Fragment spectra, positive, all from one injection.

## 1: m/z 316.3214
(55.0545;33)[C4H7+] (56.0487;25)[C3H6N+] (60.0442;53)[C2H6NO+] (67.0544;33)[C5H7+] (70.0651;45)[C4H8N+]
(74.0596;100)[C3H8NO+] (81.0692;37)[C6H9+] (83.0863;58)[C6H11+] (89.0602;18) (95.0843;36)
(97.1008;36)[C7H13+] (215.1423;19) (266.2852;90)[C18H36N+] (267.2842;20) (284.2945;30)[C18H38NO+]
(298.3102;75)[C19H40NO+] (299.3135;25) (316.3200;21)[precursor]
Interpretation: Ion formula probably C19H42NO2+. (p = 0.88). Elutes at 142 s.

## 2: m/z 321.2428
(53.0370;14) (55.0541;69)[C4H7+] (65.0386;20)[C5H5+] (67.0550;40)[C5H7+] (77.0377;68)[C6H5+]
(79.0533;25)[C6H7+] (81.0699;25)[C6H9+] (91.0536;56)[C7H7+] (93.0697;100)[C7H9+] (105.0693;95)[C8H9+]
(106.0722;24) (107.0854;62)[C8H11+] (115.0539;19)[C9H7+] (117.0686;33) (119.0856;51)[C9H11+]
(129.0677;14) (131.0858;27)[C10H11+] (157.0996;17)
Interpretation: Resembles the [M+H]+ spectrum of Oxandrolone (CC12COC(=O)CC1CCC1C2CCC2(C)C1CCC2(C)O, m/z 307.2268); the precursor differs by +CH2. Likely C20H32O3, observed as [M+H]+. The scaffold is a hypothesis. Elutes at 145 s.

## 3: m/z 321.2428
(69.0692;7)[C5H9+] (81.0692;11)[C6H9+] (93.0701;7)[C7H9+] (95.0857;9)[C7H11+] (107.0849;19)[C8H11+]
(109.1012;27)[C8H13+] (121.1006;17)[C9H13+] (123.1163;44)[C9H15+] (125.0586;8) (135.1166;6)[C10H15+]
(147.1170;11)[C11H15+] (149.1324;100)[C11H17+] (150.1345;6) (159.1167;6)[C12H15+] (173.1318;8)[C13H17+]
(245.1900;7) (285.2224;8)[C20H29O+] (303.2317;15)[C20H31O2+]
Interpretation: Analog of 7-ethenyl-1,4a,7-trimethyl-3,4,4b,5,6,9,10,10a-octahydro-2H-phenanthrene-1-carboxylic acid (C=CC1(C)C=C2CCC3C(C)(C(=O)O)CCCC3(C)C2CC1); mass difference +18.0106, +H2O. That gives C20H33O3+. The scaffold is a hypothesis. Elutes at 154 s.

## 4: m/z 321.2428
(67.0542;43)[C5H7+] (69.0702;42)[C5H9+] (79.0537;28)[C6H7+] (81.0695;55)[C6H9+] (91.0541;39)[C7H7+]
(93.0694;66)[C7H9+] (95.0855;36)[C7H11+] (105.0694;42)[C8H9+] (107.0851;100)[C8H11+] (109.1006;38)[C8H13+]
(119.0849;41)[C9H11+] (121.1008;38)[C9H13+] (123.1158;28)[C9H15+] (131.0856;28)[C10H11+] (135.1155;20)
(145.1012;22)[C11H13+] (147.1169;50)[C11H15+] (159.1160;29)[C12H15+]
Interpretation: The ion is C20H33O3+. (p = 1.00). Elutes at 154 s.

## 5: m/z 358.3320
(55.0548;27)[C4H7+] (55.9349;11) (56.0492;22)[C3H6N+] (57.0706;17)[C4H9+] (58.0652;29)[C3H8N+]
(62.0597;28)[C2H8NO+] (67.0550;14)[C5H7+] (69.0701;31)[C5H9+] (74.0604;34)[C3H8NO+] (83.0843;10)
(93.0686;17) (97.1019;11)[C7H13+] (98.0958;26)[C6H12N+] (107.0866;9) (266.2801;11)
(267.2853;10) (284.2945;100)[C18H38NO+] (285.2972;9)
Interpretation: The ion is C21H44NO3+. (p = 0.91). Elutes at 158 s.

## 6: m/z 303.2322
(55.0545;54)[C4H7+] (69.0697;59)[C5H9+] (71.0485;29)[C4H7O+] (77.0383;36)[C6H5+] (79.0536;100)[C6H7+]
(81.0710;36) (93.0708;66)[C7H9+] (107.0860;75)[C8H11+] (109.1021;59)[C8H13+] (110.0675;40)
(123.1169;30)[C9H15+] (124.1198;49) (133.1017;25)[C10H13+] (139.1110;26)[C9H15O+] (140.9042;49)
(145.1001;57)[C11H13+] (185.1336;30) (210.1128;26)
Interpretation: The ion is C20H31O2+. (p = 1.00). Elutes at 163 s.

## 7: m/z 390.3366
(87.0427;11) (103.0538;33)[C8H7+] (123.0439;16)[C7H7O2+] (131.0491;34)[C9H7O+] (131.0860;11)[C10H11+]
(132.0519;9) (137.0611;9) (145.0632;14) (149.0587;100)[C9H9O2+] (151.0750;12)[C9H11O2+]
(159.0810;15)[C11H11O+] (159.0978;12) (163.0741;52) (164.0767;8) (178.0917;11)
(181.0988;14) (228.0589;10) (302.1871;8)
Interpretation: The ion is C25H44NO2+. (p = 0.98). Elutes at 165 s.

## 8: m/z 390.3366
(57.0695;63)[C4H9+] (65.0366;20) (77.0376;24)[C6H5+] (80.0575;18) (91.0545;100)[C7H7+]
(103.0542;84)[C8H7+] (105.0687;20) (115.0539;34)[C9H7+] (116.0599;15) (117.0698;23)[C9H9+]
(122.0676;18) (129.0682;23) (131.0485;62)[C9H7O+] (131.0835;33) (141.0693;22)[C11H9+]
(145.0643;25)[C10H9O+] (149.0595;14)[C9H9O2+] (151.0732;16)
Interpretation: The ion is C25H44NO2+. (p = 0.95). Elutes at 165 s.

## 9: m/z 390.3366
(67.0537;22)[C5H7+] (77.0393;16)[C6H5+] (79.0539;23)[C6H7+] (91.0539;62)[C7H7+] (103.0541;100)[C8H7+]
(105.0676;23) (108.0562;24)[C7H8O+•] (112.1134;14) (117.0683;30) (129.0689;17)[C10H9+]
(131.0505;38) (137.0590;11)[C8H9O2+] (145.0635;33) (149.0612;16) (154.0682;27)
(200.1203;9) (219.8337;20) (228.8164;19)
Interpretation: The ion is C25H44NO2+. (p = 0.96). Elutes at 166 s.

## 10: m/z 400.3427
(55.0181;8)[C3H3O+] (55.0549;14)[C4H7+] (57.0334;12)[C3H5O+] (57.0696;21)[C4H9+] (59.0623;9)
(60.0810;18)[C3H10N+] (69.0346;16) (71.9388;9) (73.0277;36)[C3H5O2+] (85.0280;100)[C4H5O2+]
(86.0935;8) (89.0578;13) (119.0488;10)[C8H7O+] (133.0661;9) (149.0711;8)
(236.9538;7) (265.9627;9) (298.1120;7)
Interpretation: The ion is C23H46NO4+. Likely class: Fatty Acyls. (p = 1.00). Elutes at 167 s.

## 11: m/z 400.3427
(73.0641;8)[C4H9O+] (85.0281;100)[C4H5O2+] (87.0439;16)[C4H7O2+] (97.1004;18)[C7H13+] (130.0856;17)[C6H12NO2+]
(134.0877;8) (150.0885;8) (151.0956;16)[C6H15O4+] (167.1047;12) (175.0949;10)
(177.1102;15) (280.0831;11) (283.2597;20) (284.2636;25) (285.7927;14)
(337.2181;8) (342.2715;24) (400.3440;85)[precursor]
Interpretation: Level 3: CAR 16:0 | C23H45NO4 | [M+H]+. Elutes at 168 s.

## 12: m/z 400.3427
(60.0814;26)[C3H10N+] (69.0699;13)[C5H9+] (70.0744;12) (85.0283;100)[C4H5O2+] (89.0597;44)
(102.0664;12) (103.0727;8) (109.1016;6)[C8H13+] (131.0698;8)[C6H11O3+] (133.0865;14)
(174.0990;6) (252.1713;11) (283.2610;8) (307.1664;6) (341.1629;8)
(341.2675;22)[C20H37O4+] (385.2035;11) (400.3430;57)[precursor]
Interpretation: CAR 16:0, C23H45NO4, [M+H]+; acylcarnitine by its class-specific fragments. The spectrum gives chain length, not branching or attachment site. Elutes at 169 s.

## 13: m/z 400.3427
(58.0662;19) (60.0808;80)[C3H10N+] (68.0578;17) (71.0725;20) (79.0540;41)[C6H7+]
(84.0806;45)[C5H10N+] (85.0282;100)[C4H5O2+] (86.0308;18) (103.0380;31)[C4H7O3+] (104.1076;22)[C5H14NO+]
(121.0660;13) (121.0990;28) (147.0771;16) (151.0728;14) (156.0827;29)
(159.0056;26) (160.0518;14) (194.0969;25)
Interpretation: The ion is C23H46NO4+. Likely class: Fatty Acyls. (p = 1.00). Elutes at 169 s.

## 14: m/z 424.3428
(55.0546;11)[C4H7+] (57.0334;28)[C3H5O+] (58.0645;9)[C3H8N+] (67.0550;16)[C5H7+] (68.0478;14)
(70.0743;27) (71.0866;18) (81.0691;33)[C6H9+] (82.0645;20)[C5H8N+] (85.0281;100)[C4H5O2+]
(91.0526;20) (95.0836;19) (96.0889;11) (124.9968;8) (144.0819;19)
(203.8056;8) (271.8039;11) (278.1135;10)
Interpretation: The ion is C25H46NO4+. Likely class: Fatty Acyls. (p = 0.99). Elutes at 170 s.

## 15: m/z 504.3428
(57.0698;5)[C4H9+] (60.0804;5)[C3H10N+] (71.0726;5) (86.0964;49)[C5H12N+] (87.0994;4)
(104.1069;100)[C5H14NO+] (105.1099;4) (146.9815;24)[C2H5NaO4P+] (445.2681;17)[C21H43NaO6P+] (446.2733;8)
Interpretation: The ion is C24H52NNaO6P+. Likely class: Glycerophospholipids. (p = 1.00). Elutes at 176 s.

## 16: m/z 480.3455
(55.0542;5)[C4H7+] (56.0494;5)[C3H6N+] (57.0331;3) (57.0713;5) (58.0656;5)[C3H8N+]
(60.0809;42)[C3H10N+] (71.0727;19) (72.0752;2) (86.0965;100)[C5H12N+] (87.0989;4)
(98.9837;13)[H4O4P+] (104.1066;53)[C5H14NO+] (105.1098;4) (124.9999;63)[C2H6O4P+] (166.0628;8)[C5H13NO3P+]
(184.0728;5)
Interpretation: The ion is C24H51NO6P+. Likely class: Glycerophospholipids. (p = 1.00). Elutes at 191 s.

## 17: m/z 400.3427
(57.0332;18)[C3H5O+] (57.0700;12)[C4H9+] (58.0659;7)[C3H8N+] (59.0752;3) (67.0527;6)
(82.0723;2) (84.0806;4)[C5H10N+] (85.0282;100)[C4H5O2+] (86.0320;6) (91.0537;2)
(93.0700;2) (127.9556;5) (144.0993;2) (243.1913;5)
Interpretation: CAR 16:0, C23H45NO4, [M+H]+ (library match). Belongs to acylcarnitine. Elutes at 192 s.

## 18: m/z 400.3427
(60.0809;14)[C3H10N+] (61.0852;9) (71.0837;4) (81.0699;3) (85.0284;100)[C4H5O2+]
(85.0997;4) (86.0320;8) (104.0413;6) (107.0852;6)[C8H11+] (125.1313;6)
(133.0879;5) (177.1126;3) (221.2272;3) (239.2450;6) (283.2584;4)
(341.2689;13)[C20H37O4+] (363.1633;3) (400.3428;48)[precursor]
Interpretation: Level 3: CAR 16:0 | C23H45NO4 | [M+H]+. Elutes at 194 s.

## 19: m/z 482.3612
(57.0702;3)[C4H9+] (81.0698;2) (86.0966;8)[C5H12N+] (104.1069;100)[C5H14NO+] (105.1102;4)
(117.0696;3) (125.0004;9)[C2H6O4P+] (184.0723;8) (396.2419;2) (482.3605;38)[precursor]
Interpretation: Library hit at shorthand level: LPC O-16:0 | C24H52NO6P | [M+H]+. (ether lysophosphatidylcholine). Elutes at 201 s.

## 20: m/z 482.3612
(58.0648;2) (60.0806;4)[C3H10N+] (86.0964;3)[C5H12N+] (87.1004;2) (95.0843;3)
(104.1064;100)[C5H14NO+] (105.1098;5) (124.9991;4)[C2H6O4P+] (133.0845;2) (184.0732;8)
(248.1395;3) (425.1628;3) (482.3598;35)[precursor]
Interpretation: Lipid LPC O-16:0 (C24H52NO6P, [M+H]+), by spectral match. Could also be PC O-16:0. (ether lysophosphatidylcholine). Elutes at 203 s.

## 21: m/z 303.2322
(55.0535;62)[C4H7+] (71.0483;42)[C4H7O+] (79.0549;44)[C6H7+] (81.0702;89)[C6H9+] (93.0691;44)[C7H9+]
(94.0731;40) (95.0851;99)[C7H11+] (96.0880;43) (107.0854;65)[C8H11+] (115.0519;39)
(119.0826;40) (121.1002;100)[C9H13+] (135.1154;45) (136.9316;43) (142.0769;56)[C11H10+•]
(145.0982;43) (169.1015;53) (185.1317;44)[C14H17+]
Interpretation: The ion is C20H31O2+. (p = 1.00). Elutes at 214 s.
Chance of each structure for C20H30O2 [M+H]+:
Norethandrolone, CCC1(O)CCC2C3CCC4=CC(=O)CCC4C3CCC21C, p=10%
Mibolerone, CC1CC2=CC(=O)CCC2C2CCC3(C)C(CCC3(C)O)C12, p=6%
not listed, p=84%

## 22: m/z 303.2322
(53.0390;27)[C4H5+] (55.0538;93)[C4H7+] (56.0570;27) (59.0487;13)[C3H7O+] (68.9980;28)[C3HO2+]
(77.0392;36)[C6H5+] (79.0532;33)[C6H7+] (91.0544;100)[C7H7+] (93.0709;18) (95.0847;48)[C7H11+]
(103.0543;37)[C8H7+] (105.0706;21)[C8H9+] (119.0839;13) (123.8951;28) (128.0617;23)[C10H8+•]
(131.0862;30)[C10H11+] (157.1008;28)[C12H13+] (214.0759;18)
Interpretation: The ion is C20H31O2+. (p = 1.00). Elutes at 215 s.
Chance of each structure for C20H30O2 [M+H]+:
Mibolerone, CC1CC2=CC(=O)CCC2C2CCC3(C)C(CCC3(C)O)C12, p=10%
not listed, p=90%

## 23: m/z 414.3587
(57.0325;2) (57.0697;4)[C4H9+] (60.0804;17)[C3H10N+] (71.0852;6)[C5H11+] (85.0284;100)[C4H5O2+]
(109.1005;2) (119.0852;31)[C9H11+] (132.0719;2) (144.1022;7)[C7H14NO2+] (253.2534;3)
(355.2820;9)[C21H39O4+] (356.2894;5) (414.3588;88)[precursor]
Interpretation: Level 3: CAR 17:0 | C24H47NO4 | [M+H]+. Elutes at 228 s.

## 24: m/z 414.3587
(57.0690;4) (60.0810;24)[C3H10N+] (71.0857;5)[C5H11+] (85.0284;100)[C4H5O2+] (86.0314;4)
(89.0593;4) (119.0852;10)[C9H11+] (144.1018;6)[C7H14NO2+] (253.2518;3) (355.2842;12)[C21H39O4+]
(356.2875;4) (414.3584;72)[precursor]
Interpretation: Level 3: CAR 17:0 | C24H47NO4 | [M+H]+. Elutes at 234 s.

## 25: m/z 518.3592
(60.0792;2) (86.0964;16)[C5H12N+] (89.0598;12) (98.0953;4) (104.1068;91)[C5H14NO+]
(105.1103;12) (116.1077;3) (133.0845;4) (146.9804;2) (177.1127;2)
(459.2842;100)[C22H45NaO6P+] (460.2897;24) (518.3588;51)[precursor]
Interpretation: The ion is C25H54NNaO6P+. (p = 1.00). Elutes at 242 s.

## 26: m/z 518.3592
(57.0692;6)[C4H9+] (71.0737;6) (72.0768;3) (85.0995;4) (86.0965;42)[C5H12N+]
(89.0591;9) (98.0955;5)[C6H12N+] (102.0912;3) (104.1066;100)[C5H14NO+] (105.1100;8)
(128.0500;3) (133.0851;3) (146.9814;19)[C2H5NaO4P+] (177.0100;3) (184.0744;3)
(240.1005;2) (459.2821;22)[C22H45NaO6P+] (460.2871;4)
Interpretation: The ion is C25H54NNaO6P+. Likely class: Glycerophospholipids. (p = 0.99). Elutes at 242 s.

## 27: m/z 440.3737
(57.0697;7)[C4H9+] (60.0813;21)[C3H10N+] (71.0857;5)[C5H11+] (85.0283;94)[C4H5O2+] (85.0653;4)
(85.1003;4) (89.0594;4) (95.0837;3) (97.1008;2) (125.0940;3)
(144.1022;2) (148.1095;2) (191.1773;3) (241.1426;2) (283.1887;3)
(381.3012;8)[C23H41O4+] (382.3001;4) (440.3732;100)[precursor]
Interpretation: [M+H]+ of CAR 19:1, C26H49NO4 (rule-based lipid annotation). Elutes at 250 s.

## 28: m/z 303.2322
(55.0539;17)[C4H7+] (56.0490;7) (57.0694;100)[C4H9+] (58.0723;6) (65.0385;6)[C5H5+]
(67.0548;12)[C5H7+] (77.0395;6)[C6H5+] (79.0538;16)[C6H7+] (81.0696;24)[C6H9+] (91.0545;16)[C7H7+]
(93.0704;14)[C7H9+] (94.0714;6) (105.0684;6) (106.0780;5) (109.0642;7)[C7H9O+]
(118.0714;7) (128.0617;8) (144.0919;6)
Interpretation: The ion is C20H31O2+. (p = 1.00). Elutes at 255 s.

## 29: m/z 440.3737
(59.0486;3) (60.0806;11)[C3H10N+] (85.0283;86)[C4H5O2+] (86.0318;7) (87.0315;3)
(89.0592;5) (104.1088;3) (109.1006;3) (111.0797;4)[C7H11O+] (111.1160;4)[C8H15+]
(150.1007;3) (157.0488;3) (163.1489;3) (175.1456;3) (180.9806;3)
(381.2968;6) (424.3234;3) (440.3729;100)[precursor]
Interpretation: acylcarnitine; CAR 19:1; C26H49NO4; [M+H]+. The chain is known only by its carbons and double bonds. Elutes at 259 s.

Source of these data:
Organism or sample type: Tunicata
Instrument: 6545 Q-TOF LC/MS
Preparation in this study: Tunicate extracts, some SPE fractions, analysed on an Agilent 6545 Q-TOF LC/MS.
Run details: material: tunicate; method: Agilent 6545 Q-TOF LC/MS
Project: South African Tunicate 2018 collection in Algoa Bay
